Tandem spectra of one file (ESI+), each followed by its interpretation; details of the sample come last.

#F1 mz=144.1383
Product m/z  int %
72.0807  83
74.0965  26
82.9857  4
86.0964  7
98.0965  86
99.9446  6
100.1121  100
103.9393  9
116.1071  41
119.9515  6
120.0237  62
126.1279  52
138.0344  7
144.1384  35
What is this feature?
Likely formula C8H17NO ([M+H]+, ion C8H18NO+). Confidence 0.97. tR 301 s.
Peak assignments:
  m/z 144.1384 C8H18NO+ (precursor)
  m/z 126.1279 C8H16N+ (H2O lost)
  m/z 116.1071 C6H14NO+ (C2H4 lost)
  m/z 100.1121 C6H14N+ (C2H4O lost)
  m/z 98.0965 C6H12N+ (C2H6O lost)
  m/z 86.0964 C5H12N+ (C3H6O lost)
  m/z 74.0965 C4H12N+ (C4H6O lost)
  m/z 72.0807 C4H10N+ (C4H8O lost)

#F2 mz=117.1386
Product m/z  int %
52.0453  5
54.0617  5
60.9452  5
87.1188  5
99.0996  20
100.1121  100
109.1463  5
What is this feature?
Likely formula C6H16N2 ([M+H]+, ion C6H17N2+). Class: Organonitrogen compounds. Confidence 0.99. tR 284 s.
Peak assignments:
  m/z 100.1121 C6H14N+ (NH3 lost)
Candidates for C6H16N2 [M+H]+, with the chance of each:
  47% 1,6-Hexanediamine, NCCCCCCN
  6% N',N'-diethylethane-1,2-diamine, CCN(CC)CCN
  5% 2-ethylbutane-1,3-diamine, CCC(CN)C(C)N
  42% something else

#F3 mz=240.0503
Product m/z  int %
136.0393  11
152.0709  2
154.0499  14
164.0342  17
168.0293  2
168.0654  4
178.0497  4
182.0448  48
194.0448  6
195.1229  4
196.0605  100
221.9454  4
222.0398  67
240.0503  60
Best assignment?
Likely formula C10H9NO6 ([M+H]+, ion C10H10NO6+). Confidence 0.93. tR 164 s.
Peak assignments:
  m/z 240.0503 C10H10NO6+ (precursor)
  m/z 222.0398 C10H8NO5+ (H2O lost)
  m/z 196.0605 C9H10NO4+ (CO2 lost)
  m/z 194.0448 C9H8NO4+ (CH2O2 lost)
  m/z 182.0448 C8H8NO4+ (C2H2O2 lost)
  m/z 168.0654 C8H10NO3+ (C2O3 lost)
  m/z 164.0342 C8H6NO3+ (C2H4O3 lost)
  m/z 154.0499 C7H8NO3+ (C3H2O3 lost)
  m/z 136.0393 C7H6NO2+ (C3H4O4 lost)
Candidates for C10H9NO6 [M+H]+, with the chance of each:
  6% 5-methoxycarbonyl-2-methylpyridine-3,4-dicarboxylic acid, COC(=O)c1cnc(C)c(C(=O)O)c1C(=O)O
  4% COC(=O)c1cccc(C(=O)OCC(=O)O)n1 (in silico)
  90% something else

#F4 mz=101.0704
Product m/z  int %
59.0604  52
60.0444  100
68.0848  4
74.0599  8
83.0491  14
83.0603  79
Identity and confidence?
Ion formula probably C4H9N2O+. Confidence 0.87. tR 222 s.
Peak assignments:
  m/z 83.0603 C4H7N2+ (H2O lost)
  m/z 74.0599 C3H8NO+ (HCN lost)
  m/z 60.0444 C2H6NO+ (C2H3N lost)
  m/z 59.0604 C2H7N2+ (C2H2O lost)

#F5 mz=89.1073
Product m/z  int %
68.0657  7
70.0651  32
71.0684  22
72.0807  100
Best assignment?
Likely formula C4H12N2 ([M+H]+, ion C4H13N2+). Class: Organonitrogen compounds. Confidence 0.98. tR 3 s.
Peak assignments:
  m/z 72.0807 C4H10N+ (NH3 lost)

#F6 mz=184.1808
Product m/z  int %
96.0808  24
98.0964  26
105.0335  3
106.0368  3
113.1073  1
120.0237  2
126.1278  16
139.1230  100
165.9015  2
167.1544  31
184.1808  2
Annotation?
Likely formula C10H21N3 ([M+H]+, ion C10H22N3+). Confidence 0.72. tR 248 s.
Peak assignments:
  m/z 184.1808 C10H22N3+ (precursor)
  m/z 167.1544 C10H19N2+ (NH3 lost)
  m/z 139.1230 C8H15N2+ (C2H7N lost)
  m/z 126.1278 C8H16N+ (C2H6N2 lost)
  m/z 98.0964 C6H12N+ (C4H10N2 lost)
  m/z 96.0808 C6H10N+ (C4H12N2 lost)

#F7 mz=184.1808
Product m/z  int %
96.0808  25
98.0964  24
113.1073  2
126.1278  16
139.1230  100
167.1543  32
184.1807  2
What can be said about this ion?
Likely formula C10H21N3 ([M+H]+, ion C10H22N3+). Confidence 0.72. tR 283 s.
Peak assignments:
  m/z 184.1807 C10H22N3+ (precursor)
  m/z 167.1543 C10H19N2+ (NH3 lost)
  m/z 139.1230 C8H15N2+ (C2H7N lost)
  m/z 126.1278 C8H16N+ (C2H6N2 lost)
  m/z 98.0964 C6H12N+ (C4H10N2 lost)
  m/z 96.0808 C6H10N+ (C4H12N2 lost)

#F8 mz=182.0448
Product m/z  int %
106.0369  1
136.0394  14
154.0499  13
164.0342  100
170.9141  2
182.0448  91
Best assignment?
Likely formula C8H7NO4 ([M+H]+, ion C8H8NO4+). Confidence 0.98. tR 158 s.
Peak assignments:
  m/z 182.0448 C8H8NO4+ (precursor)
  m/z 164.0342 C8H6NO3+ (H2O lost)
  m/z 154.0499 C7H8NO3+ (CO lost)
  m/z 136.0394 C7H6NO2+ (CH2O2 lost)

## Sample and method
Source given for the study: environmental samples
MS platform: LTQ Orbitrap Velos Pro
Health: hydraulic fracturing unimpacted
Treatment: DBNPA biocide
Microcosm type: biotic
Time: day 0
Setting: West Elk stream
Material: stream water
Data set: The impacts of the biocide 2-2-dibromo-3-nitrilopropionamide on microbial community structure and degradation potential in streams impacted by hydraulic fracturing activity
